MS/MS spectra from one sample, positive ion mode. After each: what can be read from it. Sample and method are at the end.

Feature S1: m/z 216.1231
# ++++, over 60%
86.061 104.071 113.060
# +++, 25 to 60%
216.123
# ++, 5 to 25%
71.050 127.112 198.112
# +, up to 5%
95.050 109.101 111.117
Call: The ion is C10H18NO4+. Likely class: Carboxylic acids and derivatives. Confidence 1.00. Eluted at 1202 s.
Peak formulas, by exact mass: 71.050: C4H7O+ loss of C6H11NO3; 86.061: C4H8NO+ loss of C6H10O3; 95.050: C6H7O+ loss of C4H11NO3; 104.071: C4H10NO2+ loss of C6H8O2; 109.101: C8H13+ loss of C2H5NO4; 113.060: C6H9O2+ loss of C4H9NO2; 127.112: C8H15O+ loss of C2H3NO3; 198.112: C10H16NO3+ loss of H2O; 216.123: C10H18NO4+ (precursor)

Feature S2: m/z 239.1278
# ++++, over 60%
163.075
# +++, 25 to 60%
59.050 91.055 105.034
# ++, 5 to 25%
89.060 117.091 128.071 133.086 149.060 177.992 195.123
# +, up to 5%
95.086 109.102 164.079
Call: C13H19O4+; most likely C13H18O4 as [M+H]+. No structure assigned. Likely class: Benzene and substituted derivatives. Confidence 0.99. Eluted at 1203 s.
Peak formulas, by exact mass: 59.050: C3H7O+ loss of C10H12O3; 89.060: C4H9O2+ loss of C9H10O2; 91.055: C7H7+ loss of C6H12O4; 95.086: C7H11+ loss of C6H8O4; 105.034: C7H5O+ loss of C6H14O3; 117.091: C6H13O2+ loss of C7H6O2; 133.086: C6H13O3+ loss of C7H6O; 149.060: C9H9O2+ loss of C4H10O2; 163.075: C10H11O2+ loss of C3H8O2

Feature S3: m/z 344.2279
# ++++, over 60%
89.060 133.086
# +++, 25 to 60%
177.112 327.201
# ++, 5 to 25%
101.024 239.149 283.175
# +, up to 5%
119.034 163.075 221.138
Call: Best structure, with high confidence: heptaethylene glycol, OCCOCCOCCOCCOCCOCCOCCO (C14H30O8, [M+NH4]+). Likely class: Organooxygen compounds. Confidence 0.96. Eluted at 1209 s.
Possible structures for C14H30O8 [M+NH4]+ (probability): heptaethylene glycol, OCCOCCOCCOCCOCCOCCOCCO: 0.96; not listed: 0.04
Peak formulas, by exact mass: 89.060: C4H9O2+ (piece *CCOCCO); 101.024: C4H5O3+; 133.086: C6H13O3+ (piece *CCOCCOCCO); 163.075: C10H11O2+ loss of C4H23NO6; 177.112: C8H17O4+ (piece *CCOCCOCCOCCO); 239.149: C10H23O6+ (piece *OCCOCCOCCOCCOCCO); 283.175: C12H27O7+ (piece *OCCOCCOCCOCCOCCOCCO); 327.201: C14H31O8+ loss of NH3

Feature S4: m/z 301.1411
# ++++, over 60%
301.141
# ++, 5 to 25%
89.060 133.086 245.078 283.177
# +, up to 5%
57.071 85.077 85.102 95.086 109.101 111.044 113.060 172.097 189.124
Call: The ion is C16H22NaO4+. Confidence 0.91. Eluted at 1216 s.
Peak formulas, by exact mass: 57.071: C4H9+; 85.102: C6H13+; 95.086: C7H11+; 109.101: C8H13+ loss of C8H9NaO4; 111.044: C6H7O2+ loss of C10H15NaO2; 113.060: C6H9O2+ loss of C10H13NaO2; 245.078: C12H14NaO4+ loss of C4H8; 301.141: C16H22NaO4+ (precursor)

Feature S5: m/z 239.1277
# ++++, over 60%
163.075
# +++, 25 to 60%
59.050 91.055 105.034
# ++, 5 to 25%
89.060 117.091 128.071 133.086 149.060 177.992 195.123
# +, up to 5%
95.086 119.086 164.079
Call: C13H19O4+; most likely C13H18O4 as [M+H]+. No structure assigned. Likely class: Benzene and substituted derivatives. Confidence 0.99. Eluted at 1220 s.
Peak formulas, by exact mass: 59.050: C3H7O+ loss of C10H12O3; 89.060: C4H9O2+ loss of C9H10O2; 91.055: C7H7+ loss of C6H12O4; 105.034: C7H5O+ loss of C6H14O3; 117.091: C6H13O2+ loss of C7H6O2; 133.086: C6H13O3+ loss of C7H6O; 149.060: C9H9O2+ loss of C4H10O2; 163.075: C10H11O2+ loss of C3H8O2

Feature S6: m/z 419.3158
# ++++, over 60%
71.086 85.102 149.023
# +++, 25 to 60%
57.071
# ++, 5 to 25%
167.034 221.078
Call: The ion is C26H43O4+. Likely class: Benzene and substituted derivatives. Confidence 1.00. Eluted at 1223 s.
Peak formulas, by exact mass: 57.071: C4H9+; 71.086: C5H11+; 85.102: C6H13+; 149.023: C8H5O3+; 167.034: C8H7O4+

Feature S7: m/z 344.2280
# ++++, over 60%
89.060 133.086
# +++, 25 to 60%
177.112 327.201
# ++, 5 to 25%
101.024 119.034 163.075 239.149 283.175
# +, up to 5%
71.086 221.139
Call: Best structure, with high confidence: heptaethylene glycol, OCCOCCOCCOCCOCCOCCOCCO (C14H30O8, [M+NH4]+). Likely class: Organooxygen compounds. Confidence 0.94. Eluted at 1225 s.
Possible structures for C14H30O8 [M+NH4]+ (probability): heptaethylene glycol, OCCOCCOCCOCCOCCOCCOCCO: 0.94; not listed: 0.06
Peak formulas, by exact mass: 71.086: C5H11+; 89.060: C4H9O2+ (piece *CCOCCO); 101.024: C4H5O3+; 119.034: C4H7O4+; 133.086: C6H13O3+ (piece *CCOCCOCCO); 163.075: C10H11O2+ loss of C4H23NO6; 177.112: C8H17O4+ (piece *CCOCCOCCOCCO); 239.149: C10H23O6+ (piece *OCCOCCOCCOCCOCCO); 283.175: C12H27O7+ (piece *OCCOCCOCCOCCOCCOCCO); 327.201: C14H31O8+ loss of NH3

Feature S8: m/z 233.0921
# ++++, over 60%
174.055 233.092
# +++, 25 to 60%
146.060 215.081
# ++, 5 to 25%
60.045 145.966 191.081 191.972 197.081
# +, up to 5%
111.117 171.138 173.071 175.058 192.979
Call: C12H13N2O3+; most likely C12H12N2O3 as [M+H]+. No structure assigned. Confidence 0.88. Eluted at 1226 s.
Peak formulas, by exact mass: 60.045: C2H6NO+ loss of C10H7NO2; 146.060: C9H8NO+ loss of C3H5NO2; 174.055: C10H8NO2+ loss of C2H5NO; 191.081: C10H11N2O2+ loss of C2H2O; 215.081: C12H11N2O2+ loss of H2O; 233.092: C12H13N2O3+ (precursor)

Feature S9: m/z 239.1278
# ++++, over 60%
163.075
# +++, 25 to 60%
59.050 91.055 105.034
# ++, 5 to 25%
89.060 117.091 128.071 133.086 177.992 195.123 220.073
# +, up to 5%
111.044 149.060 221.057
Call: C13H19O4+; most likely C13H18O4 as [M+H]+. No structure assigned. Confidence 0.98. Eluted at 1236 s.
Peak formulas, by exact mass: 59.050: C3H7O+ loss of C10H12O3; 89.060: C4H9O2+ loss of C9H10O2; 91.055: C7H7+ loss of C6H12O4; 105.034: C7H5O+ loss of C6H14O3; 111.044: C6H7O2+ loss of C7H12O2; 117.091: C6H13O2+ loss of C7H6O2; 133.086: C6H13O3+ loss of C7H6O; 149.060: C9H9O2+ loss of C4H10O2; 163.075: C10H11O2+ loss of C3H8O2

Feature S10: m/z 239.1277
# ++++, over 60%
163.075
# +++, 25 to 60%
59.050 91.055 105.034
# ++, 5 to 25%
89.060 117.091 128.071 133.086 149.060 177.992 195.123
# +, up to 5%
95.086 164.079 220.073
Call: C13H19O4+; most likely C13H18O4 as [M+H]+. No structure assigned. Likely class: Benzene and substituted derivatives. Confidence 0.99. Eluted at 1252 s.
Peak formulas, by exact mass: 59.050: C3H7O+ loss of C10H12O3; 89.060: C4H9O2+ loss of C9H10O2; 91.055: C7H7+ loss of C6H12O4; 95.086: C7H11+ loss of C6H8O4; 105.034: C7H5O+ loss of C6H14O3; 117.091: C6H13O2+ loss of C7H6O2; 133.086: C6H13O3+ loss of C7H6O; 149.060: C9H9O2+ loss of C4H10O2; 163.075: C10H11O2+ loss of C3H8O2

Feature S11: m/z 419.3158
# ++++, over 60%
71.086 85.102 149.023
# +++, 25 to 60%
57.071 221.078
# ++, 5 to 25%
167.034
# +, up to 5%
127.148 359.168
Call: The ion is C26H43O4+. Confidence 1.00. Eluted at 1255 s.
Peak formulas, by exact mass: 57.071: C4H9+; 71.086: C5H11+; 85.102: C6H13+; 149.023: C8H5O3+; 167.034: C8H7O4+

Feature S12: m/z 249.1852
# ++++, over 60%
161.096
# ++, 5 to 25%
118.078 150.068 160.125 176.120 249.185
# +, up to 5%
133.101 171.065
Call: The ion is C16H25O2+. Confidence 0.98. Eluted at 1260 s.
Peak formulas, by exact mass: 118.078: C9H10+•; 150.068: C9H10O2+•; 160.125: C12H16+•; 161.096: C11H13O+ loss of C5H12O; 176.120: C12H16O+•; 249.185: C16H25O2+ (precursor)

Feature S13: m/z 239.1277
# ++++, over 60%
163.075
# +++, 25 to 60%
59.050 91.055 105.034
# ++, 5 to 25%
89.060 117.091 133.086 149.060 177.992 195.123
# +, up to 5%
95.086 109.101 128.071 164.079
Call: C13H19O4+; most likely C13H18O4 as [M+H]+. No structure assigned. Likely class: Benzene and substituted derivatives. Confidence 0.99. Eluted at 1267 s.
Peak formulas, by exact mass: 59.050: C3H7O+ loss of C10H12O3; 89.060: C4H9O2+ loss of C9H10O2; 91.055: C7H7+ loss of C6H12O4; 95.086: C7H11+ loss of C6H8O4; 105.034: C7H5O+ loss of C6H14O3; 117.091: C6H13O2+ loss of C7H6O2; 133.086: C6H13O3+ loss of C7H6O; 149.060: C9H9O2+ loss of C4H10O2; 163.075: C10H11O2+ loss of C3H8O2

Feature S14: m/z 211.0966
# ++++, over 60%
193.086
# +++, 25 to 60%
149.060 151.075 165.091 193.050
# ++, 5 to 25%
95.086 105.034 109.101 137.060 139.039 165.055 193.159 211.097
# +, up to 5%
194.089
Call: C11H15O4+; most likely C11H14O4 as [M+H]+. No structure assigned. Confidence 0.94. Eluted at 1274 s.
Peak formulas, by exact mass: 95.086: C7H11+ loss of C4H4O4; 105.034: C7H5O+ loss of C4H10O3; 109.101: C8H13+ loss of C3H2O4; 137.060: C8H9O2+ loss of C3H6O2; 139.039: C7H7O3+ loss of C4H8O; 149.060: C9H9O2+ loss of C2H6O2; 151.075: C9H11O2+ loss of C2H4O2; 165.055: C9H9O3+ loss of C2H6O; 165.091: C10H13O2+ loss of CH2O2; 193.086: C11H13O3+ loss of H2O; 211.097: C11H15O4+ (precursor)

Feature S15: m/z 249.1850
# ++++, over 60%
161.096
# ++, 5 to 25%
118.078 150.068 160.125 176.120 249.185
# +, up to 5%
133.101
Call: The ion is C16H25O2+. Confidence 0.98. Eluted at 1276 s.
Peak formulas, by exact mass: 118.078: C9H10+•; 150.068: C9H10O2+•; 160.125: C12H16+•; 161.096: C11H13O+ loss of C5H12O; 176.120: C12H16O+•; 249.185: C16H25O2+ (precursor)

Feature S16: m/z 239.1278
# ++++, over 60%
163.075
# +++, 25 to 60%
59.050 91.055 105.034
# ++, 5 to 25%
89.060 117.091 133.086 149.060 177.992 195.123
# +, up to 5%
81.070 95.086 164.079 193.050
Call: C13H19O4+; most likely C13H18O4 as [M+H]+. No structure assigned. Likely class: Benzene and substituted derivatives. Confidence 1.00. Eluted at 1283 s.
Peak formulas, by exact mass: 59.050: C3H7O+ loss of C10H12O3; 89.060: C4H9O2+ loss of C9H10O2; 91.055: C7H7+ loss of C6H12O4; 105.034: C7H5O+ loss of C6H14O3; 117.091: C6H13O2+ loss of C7H6O2; 133.086: C6H13O3+ loss of C7H6O; 149.060: C9H9O2+ loss of C4H10O2; 163.075: C10H11O2+ loss of C3H8O2

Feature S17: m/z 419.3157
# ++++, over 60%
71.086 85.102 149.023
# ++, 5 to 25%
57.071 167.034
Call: The ion is C26H43O4+. Confidence 1.00. Eluted at 1288 s.
Peak formulas, by exact mass: 57.071: C4H9+; 71.086: C5H11+; 85.102: C6H13+; 149.023: C8H5O3+; 167.034: C8H7O4+

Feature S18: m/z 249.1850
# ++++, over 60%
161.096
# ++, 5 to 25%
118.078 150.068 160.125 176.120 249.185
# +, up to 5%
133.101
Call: The ion is C16H25O2+. Confidence 0.98. Eluted at 1292 s.
Peak formulas, by exact mass: 118.078: C9H10+•; 150.068: C9H10O2+•; 160.125: C12H16+•; 161.096: C11H13O+ loss of C5H12O; 176.120: C12H16O+•; 249.185: C16H25O2+ (precursor)

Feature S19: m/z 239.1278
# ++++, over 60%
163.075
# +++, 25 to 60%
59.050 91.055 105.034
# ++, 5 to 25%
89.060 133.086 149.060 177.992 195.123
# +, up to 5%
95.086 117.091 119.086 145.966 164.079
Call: C13H19O4+; most likely C13H18O4 as [M+H]+. No structure assigned. Likely class: Benzene and substituted derivatives. Confidence 1.00. Eluted at 1299 s.
Peak formulas, by exact mass: 59.050: C3H7O+ loss of C10H12O3; 89.060: C4H9O2+ loss of C9H10O2; 91.055: C7H7+ loss of C6H12O4; 95.086: C7H11+ loss of C6H8O4; 105.034: C7H5O+ loss of C6H14O3; 117.091: C6H13O2+ loss of C7H6O2; 133.086: C6H13O3+ loss of C7H6O; 149.060: C9H9O2+ loss of C4H10O2; 163.075: C10H11O2+ loss of C3H8O2

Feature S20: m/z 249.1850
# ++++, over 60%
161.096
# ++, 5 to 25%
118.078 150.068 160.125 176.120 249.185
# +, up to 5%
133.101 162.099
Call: The ion is C16H25O2+. Confidence 0.98. Eluted at 1307 s.
Peak formulas, by exact mass: 118.078: C9H10+•; 150.068: C9H10O2+•; 160.125: C12H16+•; 161.096: C11H13O+ loss of C5H12O; 176.120: C12H16O+•; 249.185: C16H25O2+ (precursor)

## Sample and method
Source: Aspergillus nidulans
Mass spectrometer: Q Exactive
Preparation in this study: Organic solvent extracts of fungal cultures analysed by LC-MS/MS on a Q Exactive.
This injection: genotype: wild type; strain: FGSC A4; extract: organic solvent extract
Title: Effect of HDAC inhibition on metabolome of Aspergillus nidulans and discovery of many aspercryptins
Tags: HDAC inhibition, natural products, Secondary Metabolites, aspercryptin, fellutamide
